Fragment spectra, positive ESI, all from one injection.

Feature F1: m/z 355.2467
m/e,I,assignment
95.049,64,C6H7O+
133.101,24,C10H13+
135.117,75,C10H15+
187.148,38,C14H19+ loss of C6H16O5
201.164,26,
249.185,40,C16H25O2+ loss of C4H10O3
283.206,25,C20H27O+ loss of H8O4
301.216,32,C20H29O2+ loss of 3 H2O
319.226,100,C20H31O3+ loss of 2 H2O
355.247,29,C20H35O5+ precursor
Assignment: C20H35O5+; most likely C20H34O5 as [M+H]+. No structure assigned. Confidence 0.93. RT = 207 s

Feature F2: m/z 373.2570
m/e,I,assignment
95.049,100,C6H7O+
133.101,25,C10H13+
135.117,48,C10H15+
187.148,44,C14H19+ loss of C6H18O6
201.164,27,C15H21+ loss of C5H16O6
205.157,24,
249.185,27,
301.215,26,C20H29O2+ loss of H8O4
319.227,67,C20H31O3+ loss of 3 H2O
373.255,40,C20H37O6+ precursor
Assignment: C20H37O6+; most likely C20H36O6 as [M+H]+. No structure assigned. Confidence 0.90. RT = 208 s

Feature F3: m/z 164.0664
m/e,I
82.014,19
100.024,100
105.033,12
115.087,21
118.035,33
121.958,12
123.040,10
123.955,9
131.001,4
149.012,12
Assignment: Not annotated. RT = 209 s

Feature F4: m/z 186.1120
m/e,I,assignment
83.086,8,C6H11+ loss of C3H5NO3
126.091,100,C7H12NO+ loss of C2H4O2
145.007,4,
163.018,11,
168.102,4,
186.112,51,C9H16NO3+ precursor
Assignment: C9H16NO3+; most likely C9H15NO3 as [M+H]+. No structure assigned. Confidence 0.93. RT = 210 s

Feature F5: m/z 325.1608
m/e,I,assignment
164.070,4,
263.162,100,C14H24NaO3+ loss of CH2O3
307.151,23,C15H24NaO5+ loss of H2O
325.163,16,C15H26NaO6+ precursor
Assignment: C15H26NaO6+; most likely C15H26O6 as [M+Na]+. No structure assigned. Confidence 0.99. RT = 216 s

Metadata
Species: Mandrillus sphinx
Mass spectrometer: Q Exactive
This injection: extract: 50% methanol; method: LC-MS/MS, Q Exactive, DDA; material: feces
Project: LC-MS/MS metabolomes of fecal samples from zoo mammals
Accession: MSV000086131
